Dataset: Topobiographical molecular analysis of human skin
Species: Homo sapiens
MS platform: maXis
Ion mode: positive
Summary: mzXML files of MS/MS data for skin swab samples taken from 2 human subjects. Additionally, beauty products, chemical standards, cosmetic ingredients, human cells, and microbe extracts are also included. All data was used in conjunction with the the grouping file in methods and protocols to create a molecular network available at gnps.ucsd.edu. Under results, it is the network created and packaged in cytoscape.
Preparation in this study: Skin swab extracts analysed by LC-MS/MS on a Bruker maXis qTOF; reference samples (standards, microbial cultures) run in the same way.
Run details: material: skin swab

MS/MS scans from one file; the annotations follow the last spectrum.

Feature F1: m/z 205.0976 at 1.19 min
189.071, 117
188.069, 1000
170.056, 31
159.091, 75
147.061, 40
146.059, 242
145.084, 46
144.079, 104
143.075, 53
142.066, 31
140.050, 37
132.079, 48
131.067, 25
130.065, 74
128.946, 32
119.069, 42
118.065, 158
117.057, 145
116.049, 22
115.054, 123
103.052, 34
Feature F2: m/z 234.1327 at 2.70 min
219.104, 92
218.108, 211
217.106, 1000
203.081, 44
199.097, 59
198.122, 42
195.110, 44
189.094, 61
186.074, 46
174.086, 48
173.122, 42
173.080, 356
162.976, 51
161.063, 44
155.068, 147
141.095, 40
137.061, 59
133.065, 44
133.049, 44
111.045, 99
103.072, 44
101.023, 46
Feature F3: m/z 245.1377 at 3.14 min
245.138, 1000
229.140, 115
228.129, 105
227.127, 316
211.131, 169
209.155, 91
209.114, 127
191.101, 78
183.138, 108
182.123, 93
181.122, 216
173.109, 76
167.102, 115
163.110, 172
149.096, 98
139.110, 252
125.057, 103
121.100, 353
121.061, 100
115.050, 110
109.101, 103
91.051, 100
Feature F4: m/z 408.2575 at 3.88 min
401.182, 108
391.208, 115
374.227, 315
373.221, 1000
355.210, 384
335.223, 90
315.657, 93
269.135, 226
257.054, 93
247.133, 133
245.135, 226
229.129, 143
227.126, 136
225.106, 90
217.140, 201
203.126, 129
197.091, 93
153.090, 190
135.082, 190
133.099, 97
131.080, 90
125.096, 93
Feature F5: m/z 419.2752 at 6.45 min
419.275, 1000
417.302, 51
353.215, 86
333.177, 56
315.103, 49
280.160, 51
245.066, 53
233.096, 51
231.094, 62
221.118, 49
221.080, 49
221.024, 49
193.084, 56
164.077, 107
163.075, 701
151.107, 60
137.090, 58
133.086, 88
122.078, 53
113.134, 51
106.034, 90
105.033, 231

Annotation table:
F1 (205.0976): Best structure, with high confidence: Tryptophan, NC(Cc1c[nH]c2ccccc12)C(=O)O (C11H12N2O2, [M+H]+). Likely class: Indoles and derivatives.
Annotated peaks: 115.054 = C9H7+ (loss of C2H6N2O2) | 118.065 = C8H8N+ (loss of C3H5NO2) | 130.065 = C9H8N+ indolylmethyl (quinolinium) | 132.079 = C9H10N+ (loss of C2H3NO2) | 144.079 = C10H10N+ (loss of CH3NO2) | 146.059 = C9H8NO+ (loss of C2H5NO) | 159.091 = C10H11N2+ tryptophan immonium | 188.069 = C11H10NO2+ (loss of NH3)
Ranked candidates for C11H12N2O2 [M+H]+: Tryptophan, NC(Cc1c[nH]c2ccccc12)C(=O)O: 90% | none of these: 10%
F2 (234.1327): Composition C10H20NO5+; not identified further.
Annotated peaks: 101.023 = C4H5O3+ | 111.045 = C6H7O2+ | 133.049 = C5H9O4+ | 133.065 = C9H9O+ | 155.068 = C8H11O3+ (loss of C2H9NO2) | 173.080 = C8H13O4+ (loss of C2H7NO) | 186.074 = C8H12NO4+ (loss of C2H8O) | 199.097 = C10H15O4+ (loss of H2O + NH3) | 217.106 = C10H17O5+ (loss of NH3)
F3 (245.1377): Composition C12H21O5+; not identified further.
Annotated peaks: 109.101 = C8H13+ | 121.100 = C9H13+ | 139.110 = C9H15O+ | 149.096 = C10H13O+ (loss of C2H8O4) | 163.110 = C11H15O+ (loss of CH6O4) | 181.122 = C11H17O2+ (loss of CH2O2 + H2O) | 183.138 = C11H19O2+ (loss of CH2O3) | 209.114 = C12H17O3+ (loss of 2 H2O) | 227.127 = C12H19O4+ (loss of H2O) | 245.138 = C12H21O5+ (precursor)
F4 (408.2575): Composition C19H38NO8+; not identified further. Another ion of the same compound would help confirm this.
Annotated peaks: 125.096 = C8H13O+ | 133.099 = C10H13+ | 153.090 = C9H13O2+ | 203.126 = C10H19O4+ | 217.140 = C11H21O4+ | 245.135 = C12H21O5+ | 355.210 = C19H31O6+ (loss of 2 H2O + NH3) | 373.221 = C19H33O7+ (loss of H2O + NH3)
F5 (419.2752): C23H40NaO5+; most likely C23H40O5 as [M+Na]+. No structure assigned. Another ion of the same compound would help confirm this.
Annotated peaks: 105.033 = C7H5O+ | 151.107 = C8H16NaO+ | 163.075 = C10H11O2+ | 221.118 = C13H17O3+ | 419.275 = C23H40NaO5+ (precursor)
